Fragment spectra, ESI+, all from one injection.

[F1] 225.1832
197.188 = 100 C13H25O+ (CO lost) / 127.111 = 41 C8H15O+ (C6H10O lost) / 225.183 = 18 C14H25O2+ precursor / 147.115 = 17 C11H15+ (C3H10O2 lost) / 123.116 = 15 C9H15+ / 193.121 = 13 / 133.100 = 9 / 165.126 = 9 C11H17O+ (C3H8O lost)
165.089 = 9 / 207.136 = 9 / 183.115 = 9 / 175.110 = 8 / 165.162 = 8 C12H21+ (C2H4O2 lost) / 184.111 = 8 / 151.110 = 8 C10H15O+ (C4H10O lost) / 179.178 = 6 C13H23+ (CH2O2 lost)
169.099 = 6 / 123.079 = 6 C8H11O+
Annotation: The ion is C14H25O2+. Observed at 9.3 min.

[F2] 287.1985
287.198 = 100 C19H27O2+ precursor / 259.167 = 70 C17H23O2+ (C2H4 lost) / 227.141 = 25 C16H19O+ (C3H8O lost) / 171.115 = 23 C13H15+ / 269.188 = 22 C19H25O+ (H2O lost) / 213.125 = 19 C15H17O+ (C4H10O lost) / 157.100 = 19 C12H13+ / 269.151 = 17
227.177 = 16 C17H23+ (C2H4O2 lost) / 255.135 = 16 / 217.157 = 15 C15H21O+ (C4H6O lost) / 241.157 = 15 C17H21O+ (C2H6O lost) / 143.084 = 14 C11H11+ / 159.115 = 14 C12H15+ / 199.146 = 14 C15H19+ (C4H8O2 lost) / 227.105 = 13
185.131 = 12 C14H17+ / 173.131 = 12 C13H17+
Annotation: The ion is C19H27O2+. Observed at 9.3 min.

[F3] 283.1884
283.188 = 100 C16H27O4+ precursor / 163.147 = 97 C12H19+ / 165.162 = 84 C12H21+ / 209.152 = 81 C13H21O2+ (C3H6O2 lost) / 123.116 = 70 C9H15+ / 205.157 = 58 C14H21O+ (C2H6O3 lost) / 233.152 = 48 C15H21O2+ (CH6O2 lost) / 181.084 = 44 C10H13O3+
121.100 = 36 C9H13+ / 251.162 = 34 C15H23O3+ (CH4O lost) / 153.090 = 34 C9H13O2+ / 191.141 = 29 C13H19O+ (C3H8O3 lost) / 151.147 = 28 C11H19+ / 181.157 = 27 C12H21O+ / 167.069 = 26 C9H11O3+ / 135.116 = 25 C10H15+
187.146 = 25 C14H19+ (C2H8O4 lost) / 121.064 = 24 C8H9O+
Annotation: Ion C16H27O4+, likely [M+H]+ of C16H26O4; structure open. Observed at 9.3 min.

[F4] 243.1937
229.178 = 100 C13H25O3+ (CH2 lost) / 165.162 = 38 C12H21+ (C2H6O3 lost) / 175.147 = 31 C13H19+ (CH8O3 lost) / 135.116 = 17 / 123.116 = 12 C9H15+ / 133.100 = 9 C10H13+ / 147.116 = 9 C11H15+ (C3H12O3 lost) / 183.173 = 8 C12H23O+ (C2H4O2 lost)
193.157 = 7 C13H21O+ (CH6O2 lost) / 215.141 = 5 / 211.167 = 4 C13H23O2+ (CH4O lost) / 197.130 = 4 / 225.126 = 4 / 183.115 = 3 / 121.100 = 3 / 149.131 = 2
169.100 = 2 / 137.095 = 2
Annotation: The ion is C14H27O3+. Observed at 9.3 min.

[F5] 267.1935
235.167 = 100 C15H23O2+ (CH4O lost) / 267.193 = 74 C16H27O3+ precursor / 189.162 = 52 C14H21+ (C2H6O3 lost) / 207.173 = 50 C14H23O+ (C2H4O2 lost) / 133.100 = 40 C10H13+ / 151.110 = 32 C10H15O+ / 217.157 = 31 C15H21O+ (CH6O2 lost) / 249.183 = 30 C16H25O2+ (H2O lost)
155.045 = 28 / 137.095 = 26 C9H13O+ / 147.116 = 24 C11H15+ / 175.147 = 22 C13H19+ (C3H8O3 lost) / 140.010 = 21 / 121.100 = 17 C9H13+ / 239.198 = 17 C15H27O2+ (CO lost) / 193.157 = 15 C13H21O+ (C3H6O2 lost)
135.116 = 14 C10H15+ / 123.079 = 14 C8H11O+
Annotation: The ion is C16H27O3+. Observed at 9.3 min.

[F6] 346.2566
251.198 = 100 C16H27O2+ (C2H9NO3 lost) / 219.172 = 66 C15H23O+ / 201.162 = 64 C15H21+ / 265.178 = 24 C16H25O3+ (C2H11NO2 lost) / 297.204 = 19 C17H29O4+ (CH7NO lost) / 135.116 = 15 C10H15+ / 247.167 = 14 C16H23O2+ (C2H13NO3 lost) / 203.178 = 12 C15H23+
139.074 = 11 C8H11O2+ / 221.188 = 11 C15H25O+ / 283.188 = 10 C16H27O4+ (C2H9NO lost) / 153.090 = 9 C9H13O2+ / 237.183 = 9 C15H25O2+ / 253.214 = 8 C16H29O2+ (C2H7NO3 lost) / 121.100 = 7 C9H13+ / 145.100 = 7 C11H13+
329.229 = 6 C18H33O5+ (NH3 lost) / 137.095 = 6 C9H13O+
Annotation: The ion is C18H36NO5+. Observed at 9.4 min.

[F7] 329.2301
201.162 = 100 C15H21+ / 219.172 = 81 C15H23O+ / 251.198 = 57 C16H27O2+ (C2H6O3 lost) / 135.116 = 34 C10H15+ / 121.100 = 27 C9H13+ / 247.167 = 19 C16H23O2+ (C2H10O3 lost) / 265.178 = 18 C16H25O3+ (C2H8O2 lost) / 145.100 = 17 C11H13+
137.095 = 16 C9H13O+ / 133.100 = 15 C10H13+ / 203.178 = 14 C15H23+ / 139.074 = 13 C8H11O2+ / 173.131 = 12 C13H17+ / 221.188 = 10 C15H25O+ / 123.116 = 10 C9H15+ / 297.204 = 10 C17H29O4+ (CH4O lost)
153.090 = 9 C9H13O2+ / 279.193 = 9 C17H27O3+ (CH6O2 lost)
Annotation: Ion C18H33O5+, likely [M+H]+ of C18H32O5; structure open. Observed at 9.4 min.

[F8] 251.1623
251.163 = 100 C15H23O3+ precursor / 121.100 = 59 C9H13+ / 195.173 = 53 C13H23O+ (C2O2 lost) / 135.116 = 49 C10H15+ / 145.100 = 31 C11H13+ / 131.084 = 30 C10H11+ / 201.162 = 29 / 177.162 = 28 C13H21+ (C2H2O3 lost)
173.131 = 27 C13H17+ (C2H6O3 lost) / 223.167 = 27 C14H23O2+ (CO lost) / 159.115 = 26 C12H15+ (C3H8O3 lost) / 123.116 = 23 C9H15+ / 135.079 = 22 C9H11O+ / 149.095 = 20 C10H13O+ / 125.059 = 20 C7H9O2+ / 205.157 = 20 C14H21O+ (CH2O2 lost)
133.100 = 20 C10H13+ / 139.074 = 19 C8H11O2+
Annotation: The ion is C15H23O3+. Observed at 9.4 min.

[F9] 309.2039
221.115 = 100 C13H17O3+ (C5H12O lost) / 193.121 = 67 C12H17O2+ / 281.209 = 38 C17H29O3+ (CO lost) / 175.110 = 37 C12H15O+ / 165.053 = 29 C9H9O3+ / 253.141 = 27 C14H21O4+ (C4H8 lost) / 249.183 = 27 C16H25O2+ (C2H4O2 lost) / 309.203 = 26 C18H29O4+ precursor
133.100 = 25 C10H13+ / 137.059 = 24 C8H9O2+ / 277.178 = 23 C17H25O3+ (CH4O lost) / 179.105 = 20 C11H15O2+ / 203.105 = 17 / 161.095 = 15 C11H13O+ / 147.116 = 13 C11H15+ / 291.229 = 11
151.110 = 11 C10H15O+ / 197.079 = 11 C10H13O4+
Annotation: The ion is C18H29O4+. Observed at 9.5 min.

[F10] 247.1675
247.167 = 100 C16H23O2+ precursor / 145.100 = 52 C11H13+ / 159.115 = 46 C12H15+ (C4H8O2 lost) / 201.162 = 35 C15H21+ (CH2O2 lost) / 191.105 = 25 C12H15O2+ (C4H8 lost) / 131.084 = 16 C10H11+ / 219.172 = 16 C15H23O+ (CO lost) / 173.131 = 15 C13H17+ (C3H6O2 lost)
187.110 = 15 C13H15O+ (C3H8O lost) / 187.146 = 14 C14H19+ (C2H4O2 lost) / 229.156 = 13 C16H21O+ (H2O lost) / 205.120 = 12 C13H17O2+ (C3H6 lost) / 163.110 = 10 C11H15O+ (C5H8O lost) / 133.100 = 9 C10H13+ / 173.095 = 9 C12H13O+ (C4H10O lost) / 121.100 = 8 C9H13+
177.089 = 8 C11H13O2+ (C5H10 lost) / 159.079 = 7 C11H11O+ (C5H12O lost)
Annotation: The ion is C16H23O2+. Observed at 9.5 min.

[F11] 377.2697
377.268 = 100 C20H41O4S+ precursor / 263.235 = 81 C18H31O+ / 245.224 = 72 C18H29+ / 299.256 = 37 C18H35O3+ (C2H6OS lost) / 133.100 = 20 C10H13+ / 281.245 = 20 C18H33O2+ (C2H8O2S lost) / 147.116 = 19 C11H15+ / 161.131 = 18 C12H17+
175.147 = 15 C13H19+ / 123.116 = 14 C9H15+ / 295.261 = 14 C19H35O2+ (CH6O2S lost) / 149.131 = 14 C11H17+ / 163.147 = 14 C12H19+ / 155.142 = 12 C10H19O+ / 121.100 = 12 C9H13+ / 179.178 = 12 C13H23+
135.116 = 11 C10H15+ / 165.126 = 11 C11H17O+
Annotation: Formula C20H40O4S ([M+H]+), rings plus double bonds: 1. No structure assigned. Observed at 9.5 min.

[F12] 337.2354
337.233 = 100 C20H33O4+ precursor / 319.224 = 36 C20H31O3+ (H2O lost) / 291.229 = 28 C19H31O2+ (CH2O2 lost) / 287.197 = 18 C19H27O2+ (CH6O2 lost) / 273.183 = 16 C18H25O2+ (C2H8O2 lost) / 263.198 = 15 C17H27O2+ (C3H6O2 lost) / 121.100 = 14 C9H13+ / 135.116 = 14 C10H15+
133.100 = 13 C10H13+ / 147.116 = 13 C11H15+ / 305.209 = 12 C19H29O3+ (CH4O lost) / 159.115 = 11 C12H15+ / 161.095 = 11 C11H13O+ / 123.116 = 11 C9H15+ / 305.172 = 10 / 149.131 = 10 C11H17+
148.035 = 10 / 305.245 = 10
Annotation: The ion is C20H33O4+. Observed at 9.6 min.

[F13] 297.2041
265.178 = 100 C16H25O3+ (CH4O lost) / 195.173 = 98 C13H23O+ / 283.188 = 78 C16H27O4+ (CH2 lost) / 297.203 = 64 C17H29O4+ precursor / 123.116 = 56 C9H15+ / 121.100 = 53 C9H13+ / 247.167 = 53 C16H23O2+ (CH6O2 lost) / 223.167 = 52 C14H23O2+ (C3H6O2 lost)
135.116 = 51 C10H15+ / 256.261 = 47 / 237.183 = 43 C15H25O2+ (C2H4O2 lost) / 177.162 = 36 C13H21+ / 219.172 = 31 C15H23O+ (C2H6O3 lost) / 125.059 = 29 C7H9O2+ / 181.121 = 29 C11H17O2+ / 201.162 = 28 C15H21+ (C2H8O4 lost)
149.095 = 28 C10H13O+ / 135.079 = 25 C9H11O+
Annotation: The ion is C17H29O4+. Observed at 9.6 min.

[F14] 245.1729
149.131 = 100 C11H17+ (C2H8O4 lost) / 167.142 = 56 C11H19O+ (C2H6O3 lost) / 245.173 = 46 C13H25O4+ precursor / 159.115 = 21 C12H15+ (CH10O4 lost) / 177.126 = 16 C12H17O+ (CH8O3 lost) / 195.136 = 9 C12H19O2+ (CH6O2 lost) / 199.167 = 7 C12H23O2+ (CH2O2 lost) / 231.157 = 6 C12H23O4+ (CH2 lost)
135.116 = 6 C10H15+ / 213.147 = 4 C12H21O3+ (CH4O lost) / 121.100 = 4 C9H13+ / 131.084 = 3 / 133.100 = 2
Annotation: The ion is C13H25O4+. Observed at 9.6 min.

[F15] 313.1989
249.146 = 100 C15H21O3+ (C2H8O2 lost) / 281.172 = 34 C16H25O4+ (CH4O lost) / 207.136 = 34 C13H19O2+ / 165.090 = 8 C10H13O2+ / 165.126 = 4 / 263.198 = 4 / 281.208 = 3 / 225.110 = 3
193.084 = 2
Annotation: Tentative composition C17H29O5+. Observed at 9.6 min.

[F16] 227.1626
149.131 = 100 C11H17+ (C2H6O3 lost) / 121.100 = 40 C9H13+ / 227.161 = 35 C13H23O3+ precursor / 135.116 = 28 C10H15+ (C3H8O3 lost) / 167.142 = 27 C11H19O+ (C2H4O2 lost) / 159.115 = 20 C12H15+ (CH8O3 lost) / 157.100 = 17 C12H13+ (CH10O3 lost) / 209.131 = 16
171.115 = 15 / 131.084 = 14 C10H11+ (C3H12O3 lost) / 125.095 = 12 C8H13O+ / 185.131 = 12 / 194.107 = 12 / 133.100 = 12 C10H13+ (C3H10O3 lost) / 186.184 = 11 / 149.095 = 11 C10H13O+ (C3H10O2 lost)
167.105 = 11 C10H15O2+ (C3H8O lost) / 123.079 = 10 C8H11O+
Annotation: The ion is C13H23O3+. Observed at 9.6 min.

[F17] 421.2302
421.229 = 100 C18H39NaO7P+ precursor / 321.141 = 22 C12H27NaO6P+ / 146.981 = 12 C2H5NaO4P+ / 221.053 = 6 C6H15NaO5P+ / 203.043 = 3 C6H13NaO4P+ / 141.087 = 1
Annotation: Ion C18H39NaO7P+, likely [M+Na]+ of C18H39O7P; structure open. Observed at 9.7 min.
Possible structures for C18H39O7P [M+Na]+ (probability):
  0.17 Tri(butoxyethyl)phosphate, CCCCOCCOP(=O)(OCCOCCCC)OCCOCCCC
  0.83 something else

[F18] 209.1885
209.188 = 100 C14H25O+ precursor / 167.142 = 34 C11H19O+ (C3H6 lost) / 153.126 = 20 C10H17O+ (C4H8 lost) / 135.116 = 17 C10H15+ (C4H10O lost) / 125.095 = 15 C8H13O+ (C6H12 lost) / 123.079 = 14 C8H11O+ (C6H14 lost) / 121.100 = 10 C9H13+ (C5H12O lost) / 191.178 = 9 C14H23+ (H2O lost)
149.131 = 8 C11H17+ (C3H8O lost) / 139.110 = 5 C9H15O+ (C5H10 lost) / 123.116 = 4 C9H15+ (C5H10O lost) / 158.985 = 4 / 149.095 = 3 / 166.134 = 3 / 148.035 = 3 / 166.076 = 2
151.147 = 2 C11H19+ (C3H6O lost) / 194.107 = 2
Annotation: The ion is C14H25O+. Observed at 9.7 min.

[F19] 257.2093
243.193 = 100 C14H27O3+ (CH2 lost) / 179.178 = 60 C13H23+ (C2H6O3 lost) / 189.162 = 49 C14H21+ (CH8O3 lost) / 123.116 = 43 C9H15+ / 147.116 = 20 / 133.100 = 19 C10H13+ / 207.173 = 19 C14H23O+ (CH6O2 lost) / 197.188 = 17 C13H25O+ (C2H4O2 lost)
225.183 = 14 C14H25O2+ (CH4O lost) / 121.100 = 13 C9H13+ / 137.131 = 13 C10H17+ / 229.157 = 12 / 149.131 = 12 / 135.116 = 11 C10H15+ / 161.131 = 9 C12H17+ (C3H12O3 lost) / 197.131 = 8
183.115 = 7 / 137.095 = 7 C9H13O+
Annotation: Ion C15H29O3+, likely [M+H]+ of C15H28O3; structure open. Observed at 9.7 min.

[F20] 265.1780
265.177 = 100 C16H25O3+ precursor / 121.100 = 43 C9H13+ / 135.116 = 40 C10H15+ / 123.116 = 29 C9H15+ / 133.100 = 29 C10H13+ / 149.131 = 29 C11H17+ / 145.100 = 26 C11H13+ / 215.178 = 23
131.084 = 23 C10H11+ / 159.115 = 23 C12H15+ / 247.146 = 22 / 233.188 = 21 / 247.167 = 21 C16H23O2+ (H2O lost) / 209.188 = 20 C14H25O+ (C2O2 lost) / 149.095 = 20 C10H13O+ / 137.095 = 18 C9H13O+
187.147 = 17 C14H19+ (C2H6O3 lost) / 135.079 = 17 C9H11O+
Annotation: The ion is C16H25O3+. Observed at 9.8 min.

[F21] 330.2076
169.103 = 100 C10H17S+ / 229.124 = 49 C12H21O2S+ / 246.150 = 31 C12H24NO2S+ (C5H8O lost) / 270.186 = 28 C15H28NOS+ (C2H4O2 lost) / 263.198 = 28 C17H27O2+ (H5NOS lost) / 186.129 = 16 C10H20NS+ / 312.251 = 14 / 135.116 = 13 C10H15+
330.209 = 12 C17H32NO3S+ precursor / 284.191 = 9 / 235.204 = 8 C16H27O+ (CH5NO2S lost) / 289.175 = 8 / 281.208 = 7 C17H29O3+ (H3NS lost) / 127.057 = 6 C7H11S+ / 121.100 = 5 C9H13+ / 215.108 = 4 C11H19O2S+
299.219 = 4 / 295.224 = 4
Annotation: Ion C17H32NO3S+, likely [M+H]+ of C17H31NO3S; structure open. Observed at 9.8 min.

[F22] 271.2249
133.100 = 100 C10H13+ / 123.116 = 48 C9H15+ / 151.074 = 47 / 193.193 = 31 C14H25+ (C2H6O3 lost) / 137.131 = 30 C10H17+ / 203.178 = 22 C15H23+ (CH8O3 lost) / 161.131 = 16 / 163.147 = 15
211.147 = 14 / 253.156 = 14 / 225.162 = 14 / 121.100 = 13 C9H13+ / 147.116 = 13 C11H15+ / 123.079 = 12 C8H11O+ / 221.188 = 10 C15H25O+ (CH6O2 lost) / 135.115 = 10 C10H15+
243.173 = 10 / 169.100 = 9
Annotation: Ion C16H31O3+, likely [M+H]+ of C16H30O3; structure open. Observed at 9.8 min.

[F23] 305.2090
273.182 = 100 C18H25O2+ (CH4O lost) / 245.188 = 27 C17H25O+ (C2H4O2 lost) / 305.208 = 22 C19H29O3+ precursor / 161.095 = 16 C11H13O+ / 133.100 = 14 C10H13+ / 147.079 = 10 C10H11O+ / 255.172 = 10 C18H23O+ (CH6O2 lost) / 145.100 = 9 C11H13+
175.110 = 9 C12H15O+ / 135.079 = 8 C9H11O+ / 227.177 = 8 C17H23+ (C2H6O3 lost) / 149.095 = 7 C10H13O+ / 131.084 = 7 C10H11+ / 159.115 = 7 C12H15+ / 157.100 = 6 C12H13+ / 147.116 = 6 C11H15+
171.115 = 6 C13H15+ / 185.131 = 5 C14H17+
Annotation: The ion is C19H29O3+. Observed at 9.8 min.

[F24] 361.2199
129.017 = 100 C5H5O4+ / 185.079 = 92 C9H13O4+ / 157.012 = 12 C6H5O5+ / 259.152 = 6 C13H23O5+ / 139.001 = 6
Annotation: C18H32O7, seen as [M+H]+. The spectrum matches Tributyl citrate, CCCCOC(=O)CC(O)(CC(=O)OCCCC)C(=O)OCCCC (MSI level 2). Observed at 9.8 min.

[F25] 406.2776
185.079 = 100 C9H13O4+ / 129.017 = 56 C5H5O4+ / 259.152 = 51 C13H23O5+ / 365.206 = 7 / 365.170 = 6 / 361.220 = 5 / 357.204 = 4 / 157.012 = 4
135.116 = 4 / 388.250 = 3 / 374.236 = 3 / 365.228 = 3 / 133.100 = 3 / 389.040 = 3 / 388.288 = 3 / 139.001 = 3
337.352 = 3 / 329.209 = 2
Annotation: Ion C20H40NO7+, likely [M+NH4]+ of C20H36O7; structure open. Observed at 9.8 min.
Possible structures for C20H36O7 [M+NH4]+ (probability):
  0.28 CCCCCCOC(=O)C(O)(CC(=O)OCCCC)CC(=O)OCCCC
  0.15 CCCCCCOC(=O)CC(O)(CC(=O)OCCCC)C(=O)OCCCC (in silico)
  0.04 tributyl 2-ethoxypropane-1,2,3-tricarboxylate, CCCCOC(=O)CC(CC(=O)OCCCC)(OCC)C(=O)OCCCC
  0.53 something else

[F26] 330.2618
263.198 = 100 C17H27O2+ (CH9NO2 lost) / 312.251 = 56 C18H34NO3+ (H2O lost) / 169.103 = 30 / 235.203 = 20 C16H27O+ (C2H9NO3 lost) / 299.219 = 19 C17H31O4+ (CH5N lost) / 281.209 = 18 C17H29O3+ (CH7NO lost) / 135.116 = 16 C10H15+ / 229.123 = 16
295.225 = 14 C18H31O3+ (H2O + NH3 lost) / 121.100 = 13 C9H13+ / 289.175 = 11 / 270.187 = 10 / 149.131 = 10 C11H17+ / 217.193 = 9 C16H25+ / 245.188 = 9 C17H25O+ (CH11NO3 lost) / 237.219 = 7 C16H29O+ (C2H7NO3 lost)
253.214 = 7 C16H29O2+ (C2H7NO2 lost) / 123.116 = 7 C9H15+
Annotation: The ion is C18H36NO4+. Observed at 9.9 min.

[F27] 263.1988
263.198 = 100 C17H27O2+ precursor / 133.100 = 34 C10H13+ / 231.136 = 31 / 147.116 = 27 C11H15+ / 161.131 = 25 C12H17+ / 217.193 = 24 C16H25+ (CH2O2 lost) / 121.100 = 24 C9H13+ / 135.116 = 23 C10H15+
235.203 = 23 C16H27O+ (CO lost) / 245.188 = 22 C17H25O+ (H2O lost) / 123.079 = 19 C8H11O+ / 245.224 = 19 / 165.126 = 18 C11H17O+ (C6H10O lost) / 189.162 = 18 C14H21+ (C3H6O2 lost) / 203.177 = 17 C15H23+ (C2H4O2 lost) / 123.116 = 16 C9H15+
157.100 = 16 / 149.131 = 16 C11H17+
Annotation: The ion is C17H27O2+. May be an in-source fragment of F26. Observed at 9.9 min.

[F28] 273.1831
273.182 = 100 C18H25O2+ precursor / 255.172 = 46 C18H23O+ (H2O lost) / 163.147 = 31 C12H19+ / 191.141 = 29 C13H19O+ (C5H6O lost) / 173.131 = 23 C13H17+ / 149.131 = 22 C11H17+ / 223.167 = 19 C14H23O2+ (C4H2 lost) / 121.100 = 14 C9H13+
157.100 = 11 C12H13+ / 181.157 = 11 C12H21O+ (C6H4O lost) / 145.100 = 10 C11H13+ / 147.115 = 9 C11H15+ / 171.116 = 9 C13H15+ / 131.084 = 9 C10H11+ / 227.177 = 9 C17H23+ (CH2O2 lost) / 185.131 = 8 C14H17+ (C4H8O2 lost)
213.125 = 8 C15H17O+ (C3H8O lost) / 209.152 = 8 C13H21O2+ (C5H4 lost)
Annotation: The ion is C18H25O2+. Observed at 9.9 min.

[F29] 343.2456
279.193 = 100 C17H27O3+ (C2H8O2 lost) / 297.203 = 87 C17H29O4+ (C2H6O lost) / 209.188 = 38 C14H25O+ / 261.183 = 22 C17H25O2+ (C2H10O3 lost) / 251.198 = 20 C16H27O2+ (C3H8O3 lost) / 283.224 = 8 C17H31O3+ (C2H4O2 lost) / 121.100 = 8 C9H13+ / 215.178 = 7 C16H23+
133.100 = 7 C10H13+ / 135.116 = 7 C10H15+ / 225.162 = 7 C17H21+ / 159.115 = 7 C12H15+ / 233.188 = 6 C16H25O+ / 191.178 = 6 C14H23+ / 223.204 = 5 C15H27O+ / 125.059 = 5 C7H9O2+
149.131 = 5 C11H17+ / 145.100 = 5 C11H13+
Annotation: The ion is C19H35O5+. Observed at 9.9 min.

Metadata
MS platform: Orbitrap Fusion
Preparation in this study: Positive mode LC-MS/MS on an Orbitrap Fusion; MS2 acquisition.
Run details: method: positive mode, MS2, Orbitrap Fusion
Study: DOM Interlab-LCMS 2021 - lab20
